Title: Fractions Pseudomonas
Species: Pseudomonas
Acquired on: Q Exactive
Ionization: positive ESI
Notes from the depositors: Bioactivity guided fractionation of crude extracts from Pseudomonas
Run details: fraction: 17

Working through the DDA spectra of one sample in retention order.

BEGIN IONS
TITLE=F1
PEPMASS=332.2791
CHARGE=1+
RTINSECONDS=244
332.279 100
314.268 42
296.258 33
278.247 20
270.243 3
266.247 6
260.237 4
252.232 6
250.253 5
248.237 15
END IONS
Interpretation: C18H38NO4+; most likely C18H37NO4 as [M+H]+. No structure assigned. (p = 0.93).
Peak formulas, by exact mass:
- 332.279 precursor
- 314.268 C18H36NO3+ (loss of H2O)
- 296.258 C18H34NO2+ (loss of 2 H2O)
- 278.247 C18H32NO+ (loss of 3 H2O)
- 270.243 C16H32NO2+ (loss of C2H6O2)
- 266.247 C17H32NO+ (loss of CH6O3)
- 260.237 C18H30N+ (loss of H8O4)
- 252.232 C16H30NO+ (loss of C2H8O3)
- 250.253 C17H32N+ (loss of CH6O4)
- 248.237 C17H30N+ (loss of CH8O4)

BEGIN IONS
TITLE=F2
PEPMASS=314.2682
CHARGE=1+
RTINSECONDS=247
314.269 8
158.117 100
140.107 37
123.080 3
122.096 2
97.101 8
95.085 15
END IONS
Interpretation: Ion formula C18H36NO3+; adduct and structure open. (p = 1.00).
Peak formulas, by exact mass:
- 314.269 precursor
- 158.117 C8H16NO2+ (loss of C10H20O)
- 140.107 C8H14NO+ (loss of C10H22O2)
- 97.101 C7H13+
- 95.085 C7H11+

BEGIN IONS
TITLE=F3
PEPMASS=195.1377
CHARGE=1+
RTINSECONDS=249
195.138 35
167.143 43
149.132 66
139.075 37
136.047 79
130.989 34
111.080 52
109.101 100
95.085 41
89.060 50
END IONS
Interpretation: Ion formula C12H19O2+; adduct and structure open. (p = 1.00).
Peak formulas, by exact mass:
- 195.138 precursor
- 167.143 C11H19O+ (loss of CO)
- 149.132 C11H17+ (loss of CH2O2)
- 139.075 C8H11O2+ (loss of C4H8)
- 111.080 C7H11O+ (loss of C5H8O)
- 109.101 C8H13+ (loss of C4H6O2)
- 95.085 C7H11+ (loss of C5H8O2)

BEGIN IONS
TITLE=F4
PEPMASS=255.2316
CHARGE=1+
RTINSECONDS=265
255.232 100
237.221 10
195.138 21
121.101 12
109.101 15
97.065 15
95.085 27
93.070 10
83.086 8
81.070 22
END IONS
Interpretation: Ion formula C16H31O2+; adduct and structure open. (p = 1.00).
Peak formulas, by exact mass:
- 255.232 precursor
- 237.221 C16H29O+ (loss of H2O)
- 121.101 C9H13+ (loss of C7H18O2)
- 109.101 C8H13+ (loss of C8H18O2)
- 97.065 C6H9O+ (loss of C10H22O)
- 95.085 C7H11+ (loss of C9H20O2)
- 93.070 C7H9+ (loss of C9H22O2)
- 83.086 C6H11+ (loss of C10H20O2)
- 81.070 C6H9+ (loss of C10H22O2)

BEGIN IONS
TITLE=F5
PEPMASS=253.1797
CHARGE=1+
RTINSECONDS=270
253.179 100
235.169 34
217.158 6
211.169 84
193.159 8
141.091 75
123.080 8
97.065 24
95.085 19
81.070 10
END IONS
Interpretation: Ion formula C15H25O3+; adduct and structure open. (p = 0.99).
Peak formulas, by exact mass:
- 253.179 precursor
- 235.169 C15H23O2+ (loss of H2O)
- 217.158 C15H21O+ (loss of 2 H2O)
- 211.169 C13H23O2+ (loss of C2H2O)
- 193.159 C13H21O+ (loss of C2H4O2)
- 141.091 C8H13O2+ (loss of C7H12O)
- 123.080 C8H11O+ (loss of C7H14O2)
- 97.065 C6H9O+ (loss of C9H16O2)
- 95.085 C7H11+ (loss of C8H14O3)
- 81.070 C6H9+ (loss of C9H16O3)

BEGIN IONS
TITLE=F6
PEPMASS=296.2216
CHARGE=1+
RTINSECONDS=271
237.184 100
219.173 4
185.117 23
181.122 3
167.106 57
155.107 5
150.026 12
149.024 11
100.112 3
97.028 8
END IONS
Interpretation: Ion formula C17H30NO3+; adduct and structure open. (p = 0.94).
Peak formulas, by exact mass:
- 237.184 C15H25O2+ (loss of C2H5NO)
- 185.117 C10H17O3+ (loss of C7H13N)
- 167.106 C10H15O2+ (loss of C7H15NO)
- 155.107 C9H15O2+ (loss of C8H15NO)
- 97.028 C5H5O2+ (loss of C12H25NO)

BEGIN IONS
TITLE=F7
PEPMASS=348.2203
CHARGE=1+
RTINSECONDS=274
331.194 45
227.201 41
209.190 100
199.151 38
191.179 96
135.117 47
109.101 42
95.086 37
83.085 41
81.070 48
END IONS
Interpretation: Ion formula C17H34NO4S+; adduct and structure open. (p = 0.99).
Peak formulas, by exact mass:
- 331.194 C17H31O4S+ (loss of NH3)
- 227.201 C14H27O2+ (loss of C3H7NO2S)
- 209.190 C14H25O+ (loss of C3H9NO3S)
- 199.151 C12H23S+ (loss of C5H11NO4)
- 191.179 C14H23+ (loss of C3H11NO4S)
- 135.117 C10H15+
- 109.101 C8H13+
- 95.086 C7H11+
- 83.085 C6H11+
- 81.070 C6H9+

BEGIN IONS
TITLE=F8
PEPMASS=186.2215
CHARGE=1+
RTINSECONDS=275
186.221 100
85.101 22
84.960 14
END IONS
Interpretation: Ion formula C12H28N+; adduct and structure open. Class: Organonitrogen compounds. (p = 0.99).
Peak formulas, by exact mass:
- 186.221 precursor
- 85.101 C6H13+ (loss of C6H15N)

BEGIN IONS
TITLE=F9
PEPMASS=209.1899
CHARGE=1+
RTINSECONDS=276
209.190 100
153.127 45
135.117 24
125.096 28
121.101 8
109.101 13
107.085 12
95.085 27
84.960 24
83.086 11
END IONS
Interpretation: Ion formula C14H25O+; adduct and structure open. (p = 1.00) May be an in-source fragment of F7.
Peak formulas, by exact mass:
- 153.127 C10H17O+ (loss of C4H8)
- 135.117 C10H15+ (loss of C4H10O)
- 125.096 C8H13O+ (loss of C6H12)
- 121.101 C9H13+ (loss of C5H12O)
- 109.101 C8H13+ (loss of C6H12O)
- 107.085 C8H11+ (loss of C6H14O)
- 95.085 C7H11+ (loss of C7H14O)
- 83.086 C6H11+ (loss of C8H14O)

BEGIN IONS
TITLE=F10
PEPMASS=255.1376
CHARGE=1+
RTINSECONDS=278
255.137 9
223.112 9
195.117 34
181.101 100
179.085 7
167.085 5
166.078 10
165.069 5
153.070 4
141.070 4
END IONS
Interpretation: Ion formula C17H19O2+; adduct and structure open. (p = 0.98).
Peak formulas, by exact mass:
- 255.137 precursor
- 223.112 C16H15O+ (loss of CH4O)
- 195.117 C15H15+ (loss of C2H4O2)
- 181.101 C14H13+ (loss of C3H6O2)
- 179.085 C14H11+ (loss of C3H8O2)
- 167.085 C13H11+ (loss of C4H8O2)
- 166.078 C13H10+•
- 165.069 C13H9+ (loss of C4H10O2)
- 153.070 C12H9+ (loss of C5H10O2)
- 141.070 C11H9+ (loss of C6H10O2)

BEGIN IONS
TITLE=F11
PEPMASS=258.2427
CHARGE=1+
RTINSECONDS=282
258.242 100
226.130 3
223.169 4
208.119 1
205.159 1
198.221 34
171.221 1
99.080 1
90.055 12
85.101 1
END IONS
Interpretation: C15H32NO2+; most likely C15H31NO2 as [M+H]+. No structure assigned. Class: Carboxylic acids and derivatives. (p = 0.98).
Peak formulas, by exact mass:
- 258.242 precursor
- 198.221 C13H28N+ (loss of C2H4O2)
- 90.055 C3H8NO2+ (loss of C12H24)
Structure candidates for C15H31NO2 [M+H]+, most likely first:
- 3-(dodecylamino)propanoic acid, CCCCCCCCCCCCNCCC(=O)O (0.23)
- none of these (0.77)

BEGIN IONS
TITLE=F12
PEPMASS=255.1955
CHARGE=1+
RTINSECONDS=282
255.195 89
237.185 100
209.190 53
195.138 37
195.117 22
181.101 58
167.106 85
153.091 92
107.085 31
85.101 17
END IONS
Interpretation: Ion formula C15H27O3+; adduct and structure open. (p = 1.00).
Peak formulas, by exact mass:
- 255.195 precursor
- 237.185 C15H25O2+ (loss of H2O)
- 209.190 C14H25O+ (loss of CH2O2)
- 195.138 C12H19O2+ (loss of C3H8O)
- 167.106 C10H15O2+ (loss of C5H12O)
- 153.091 C9H13O2+ (loss of C6H14O)
- 107.085 C8H11+ (loss of C7H16O3)
- 85.101 C6H13+ (loss of C9H14O3)

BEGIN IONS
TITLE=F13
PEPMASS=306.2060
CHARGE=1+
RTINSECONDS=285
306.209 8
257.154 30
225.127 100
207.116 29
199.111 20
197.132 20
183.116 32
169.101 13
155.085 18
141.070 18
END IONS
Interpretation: Ion formula C18H28NO3+; adduct and structure open. (p = 0.97).
Peak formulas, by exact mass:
- 306.209 precursor
- 257.154 C17H21O2+ (loss of CH7NO)
- 225.127 C16H17O+ (loss of C2H11NO2)
- 207.116 C16H15+ (loss of C2H13NO3)
- 197.132 C15H17+ (loss of C3H11NO3)
- 155.085 C12H11+ (loss of C6H17NO3)
- 141.070 C11H9+ (loss of C7H19NO3)

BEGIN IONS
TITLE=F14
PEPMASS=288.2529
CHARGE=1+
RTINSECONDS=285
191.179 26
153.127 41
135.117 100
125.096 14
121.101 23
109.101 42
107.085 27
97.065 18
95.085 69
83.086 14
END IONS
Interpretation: Ion formula C16H34NO3+; adduct and structure open. (p = 0.95).
Peak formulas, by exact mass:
- 191.179 C14H23+ (loss of C2H11NO3)
- 153.127 C10H17O+ (loss of C6H17NO2)
- 135.117 C10H15+ (loss of C6H19NO3)
- 125.096 C8H13O+ (loss of C8H21NO2)
- 121.101 C9H13+ (loss of C7H21NO3)
- 109.101 C8H13+ (loss of C8H21NO3)
- 107.085 C8H11+ (loss of C8H23NO3)
- 97.065 C6H9O+ (loss of C10H25NO2)
- 95.085 C7H11+ (loss of C9H23NO3)
- 83.086 C6H11+

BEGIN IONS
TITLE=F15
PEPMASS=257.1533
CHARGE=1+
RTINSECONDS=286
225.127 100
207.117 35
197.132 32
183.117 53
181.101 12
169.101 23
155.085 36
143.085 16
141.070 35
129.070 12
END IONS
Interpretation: Ion formula C17H21O2+; adduct and structure open. (p = 0.99).
Peak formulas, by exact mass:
- 225.127 C16H17O+ (loss of CH4O)
- 207.117 C16H15+ (loss of CH6O2)
- 197.132 C15H17+ (loss of C2H4O2)
- 183.117 C14H15+ (loss of C3H6O2)
- 181.101 C14H13+ (loss of C3H8O2)
- 169.101 C13H13+ (loss of C4H8O2)
- 155.085 C12H11+ (loss of C5H10O2)
- 143.085 C11H11+ (loss of C6H10O2)
- 141.070 C11H9+ (loss of C6H12O2)
- 129.070 C10H9+ (loss of C7H12O2)

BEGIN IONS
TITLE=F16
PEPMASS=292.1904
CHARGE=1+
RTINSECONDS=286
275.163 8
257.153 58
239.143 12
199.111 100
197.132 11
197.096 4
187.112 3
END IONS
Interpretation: Ion formula C17H26NO3+; adduct and structure open. (p = 1.00).
Peak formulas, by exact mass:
- 275.163 C17H23O3+ (loss of NH3)
- 257.153 C17H21O2+ (loss of H2O + NH3)
- 239.143 C17H19O+ (loss of 2 H2O + NH3)
- 199.111 C14H15O+ (loss of C3H11NO2)
- 197.132 C15H17+ (loss of C2H9NO3)
- 197.096 C14H13O+ (loss of C3H13NO2)

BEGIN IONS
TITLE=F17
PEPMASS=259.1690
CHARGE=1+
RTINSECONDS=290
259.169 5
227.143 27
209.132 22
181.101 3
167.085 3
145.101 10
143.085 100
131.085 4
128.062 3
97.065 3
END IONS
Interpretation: Ion formula C17H23O2+; adduct and structure open. (p = 1.00).
Peak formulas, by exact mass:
- 259.169 precursor
- 227.143 C16H19O+ (loss of CH4O)
- 209.132 C16H17+ (loss of CH6O2)
- 145.101 C11H13+ (loss of C6H10O2)
- 143.085 C11H11+ (loss of C6H12O2)

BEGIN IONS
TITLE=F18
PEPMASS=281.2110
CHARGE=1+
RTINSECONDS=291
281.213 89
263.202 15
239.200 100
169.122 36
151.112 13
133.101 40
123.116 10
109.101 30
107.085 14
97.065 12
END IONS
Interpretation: Ion formula C17H29O3+; adduct and structure open. (p = 0.99).
Peak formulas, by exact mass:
- 281.213 precursor
- 263.202 C17H27O2+ (loss of H2O)
- 239.200 C15H27O2+ (loss of C2H2O)
- 169.122 C10H17O2+ (loss of C7H12O)
- 151.112 C10H15O+ (loss of C7H14O2)
- 133.101 C10H13+ (loss of C7H16O3)
- 123.116 C9H15+ (loss of C8H14O3)
- 109.101 C8H13+ (loss of C9H16O3)
- 107.085 C8H11+ (loss of C9H18O3)
- 97.065 C6H9O+ (loss of C11H20O2)

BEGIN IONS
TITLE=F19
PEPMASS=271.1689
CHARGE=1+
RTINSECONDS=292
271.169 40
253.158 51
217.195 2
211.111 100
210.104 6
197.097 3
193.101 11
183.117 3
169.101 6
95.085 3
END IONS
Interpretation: Ion formula C18H23O2+; adduct and structure open. (p = 1.00).
Peak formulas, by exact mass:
- 271.169 precursor
- 253.158 C18H21O+ (loss of H2O)
- 211.111 C15H15O+ (loss of C3H8O)
- 193.101 C15H13+ (loss of C3H10O2)
- 169.101 C13H13+ (loss of C5H10O2)

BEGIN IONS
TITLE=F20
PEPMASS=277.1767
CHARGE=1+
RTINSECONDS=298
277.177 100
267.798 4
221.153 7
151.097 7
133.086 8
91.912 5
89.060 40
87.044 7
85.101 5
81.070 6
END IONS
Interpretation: C15H26NaO3+; most likely C15H26O3 as [M+Na]+. No structure assigned. This ion alone may not settle the call. (p = 0.91).
Peak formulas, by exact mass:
- 277.177 precursor
- 221.153 C14H21O2+ (loss of CH5NaO)
- 87.044 C4H7O2+ (loss of C11H19NaO)
- 85.101 C6H13+ (loss of C9H13NaO3)
- 81.070 C6H9+ (loss of C9H17NaO3)

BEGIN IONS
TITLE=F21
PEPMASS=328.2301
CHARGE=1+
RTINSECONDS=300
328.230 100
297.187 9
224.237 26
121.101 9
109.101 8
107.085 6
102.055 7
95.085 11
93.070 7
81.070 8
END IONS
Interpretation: Ion formula C18H34NO2S+; adduct and structure open. (p = 0.90).
Peak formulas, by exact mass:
- 328.230 precursor
- 297.187 C17H29O2S+ (loss of CH5N)
- 224.237 C15H30N+ (loss of C3H4O2S)
- 121.101 C9H13+
- 109.101 C8H13+
- 107.085 C8H11+
- 102.055 C4H8NO2+
- 95.085 C7H11+
- 93.070 C7H9+
- 81.070 C6H9+

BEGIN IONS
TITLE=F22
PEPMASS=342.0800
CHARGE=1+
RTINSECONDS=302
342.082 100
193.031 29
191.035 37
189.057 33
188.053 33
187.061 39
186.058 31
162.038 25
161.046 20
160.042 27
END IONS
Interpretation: Not annotated.

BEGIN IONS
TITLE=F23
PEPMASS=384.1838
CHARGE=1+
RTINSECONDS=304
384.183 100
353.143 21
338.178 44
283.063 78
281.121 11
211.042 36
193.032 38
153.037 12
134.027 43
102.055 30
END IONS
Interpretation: Tentative composition C19H30NO5S+. (p = 0.65).
Peak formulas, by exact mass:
- 384.183 precursor
- 338.178 C18H28NO3S+ (loss of CH2O2)
- 283.063 C13H15O5S+ (loss of C6H15N)
- 281.121 C15H21O3S+ (loss of C4H9NO2)
- 211.042 C10H11O3S+ (loss of C9H19NO2)
- 193.032 C10H9O2S+ (loss of C9H21NO3)
- 153.037 C8H9OS+
- 134.027 C4H8NO2S+
- 102.055 C4H8NO2+

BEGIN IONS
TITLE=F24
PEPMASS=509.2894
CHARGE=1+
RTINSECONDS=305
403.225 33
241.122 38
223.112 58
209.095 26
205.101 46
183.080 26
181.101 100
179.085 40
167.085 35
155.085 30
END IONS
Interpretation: Tentative composition C31H41O6+. (p = 0.84).
Peak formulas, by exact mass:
- 403.225 C27H31O3+ (loss of C4H10O3)
- 241.122 C16H17O2+
- 223.112 C16H15O+
- 209.095 C15H13O+
- 205.101 C16H13+
- 183.080 C13H11O+
- 181.101 C14H13+
- 179.085 C14H11+
- 167.085 C13H11+
- 155.085 C12H11+

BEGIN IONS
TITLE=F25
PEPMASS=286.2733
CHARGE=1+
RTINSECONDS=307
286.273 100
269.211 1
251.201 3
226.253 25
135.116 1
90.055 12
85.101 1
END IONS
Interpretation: C17H36NO2+; most likely C17H35NO2 as [M+H]+. No structure assigned. Class: Carboxylic acids and derivatives. (p = 0.97).
Peak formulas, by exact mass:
- 286.273 precursor
- 226.253 C15H32N+ (loss of C2H4O2)
- 90.055 C3H8NO2+ (loss of C14H28)
Structure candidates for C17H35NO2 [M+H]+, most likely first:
- 3-(tetradecylamino)propanoic acid, CCCCCCCCCCCCCCNCCC(=O)O (0.42)
- none of these (0.58)

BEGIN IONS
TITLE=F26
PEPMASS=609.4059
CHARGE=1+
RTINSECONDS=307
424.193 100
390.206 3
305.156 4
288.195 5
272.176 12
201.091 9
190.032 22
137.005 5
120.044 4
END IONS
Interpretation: No annotation.

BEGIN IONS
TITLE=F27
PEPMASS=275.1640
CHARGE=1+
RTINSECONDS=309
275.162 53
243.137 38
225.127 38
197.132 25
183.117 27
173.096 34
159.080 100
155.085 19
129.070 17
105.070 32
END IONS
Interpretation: Ion formula C17H23O3+; adduct and structure open. (p = 0.99).
Peak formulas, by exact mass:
- 275.162 precursor
- 243.137 C16H19O2+ (loss of CH4O)
- 225.127 C16H17O+ (loss of CH6O2)
- 197.132 C15H17+ (loss of C2H6O3)
- 183.117 C14H15+ (loss of C3H8O3)
- 173.096 C12H13O+ (loss of C5H10O2)
- 159.080 C11H11O+ (loss of C6H12O2)
- 155.085 C12H11+ (loss of C5H12O3)
- 129.070 C10H9+ (loss of C7H14O3)
- 105.070 C8H9+ (loss of C9H14O3)
Structure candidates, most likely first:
- Lahorenoic acid B, COC(=O)CCCCCc1ccccc1C=CC(C)=O as [M+H]+ (0.25)
- COC(=O)CCCC(O)C#CC=CC=CC(O)CC1CC1 as [M+H-H2O]+ (0.10)
- none of these (0.65)

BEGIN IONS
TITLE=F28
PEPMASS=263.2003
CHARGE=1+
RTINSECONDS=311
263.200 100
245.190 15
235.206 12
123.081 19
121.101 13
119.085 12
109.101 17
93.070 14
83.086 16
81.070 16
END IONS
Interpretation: Ion formula C17H27O2+; adduct and structure open. (p = 1.00).
Peak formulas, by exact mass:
- 263.200 precursor
- 245.190 C17H25O+ (loss of H2O)
- 235.206 C16H27O+ (loss of CO)
- 123.081 C8H11O+ (loss of C9H16O)
- 121.101 C9H13+ (loss of C8H14O2)
- 119.085 C9H11+ (loss of C8H16O2)
- 109.101 C8H13+ (loss of C9H14O2)
- 93.070 C7H9+ (loss of C10H18O2)
- 83.086 C6H11+ (loss of C11H16O2)
- 81.070 C6H9+ (loss of C11H18O2)

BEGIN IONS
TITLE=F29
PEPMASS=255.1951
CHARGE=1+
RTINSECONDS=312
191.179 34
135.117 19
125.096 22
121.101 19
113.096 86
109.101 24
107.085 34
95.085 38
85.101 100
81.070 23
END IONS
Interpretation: Ion formula C15H27O3+; adduct and structure open. (p = 0.99).
Peak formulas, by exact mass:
- 191.179 C14H23+ (loss of CH2O2 + H2O)
- 135.117 C10H15+ (loss of C5H12O3)
- 125.096 C8H13O+ (loss of C7H14O2)
- 121.101 C9H13+ (loss of C6H14O3)
- 113.096 C7H13O+ (loss of C8H14O2)
- 109.101 C8H13+ (loss of C7H14O3)
- 107.085 C8H11+ (loss of C7H16O3)
- 95.085 C7H11+ (loss of C8H16O3)
- 85.101 C6H13+ (loss of C9H14O3)
- 81.070 C6H9+ (loss of C9H18O3)

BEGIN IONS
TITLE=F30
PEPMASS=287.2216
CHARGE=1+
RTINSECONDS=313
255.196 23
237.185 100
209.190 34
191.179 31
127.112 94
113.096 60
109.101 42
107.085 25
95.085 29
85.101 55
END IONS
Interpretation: C16H31O4+; most likely C16H30O4 as [M+H]+. No structure assigned. (p = 0.99).
Peak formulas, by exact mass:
- 255.196 C15H27O3+ (loss of CH4O)
- 237.185 C15H25O2+ (loss of CH6O2)
- 209.190 C14H25O+ (loss of C2H6O3)
- 191.179 C14H23+ (loss of C2H8O4)
- 127.112 C8H15O+ (loss of C8H16O3)
- 113.096 C7H13O+ (loss of C9H18O3)
- 109.101 C8H13+ (loss of C8H18O4)
- 107.085 C8H11+ (loss of C8H20O4)
- 95.085 C7H11+ (loss of C9H20O4)
- 85.101 C6H13+
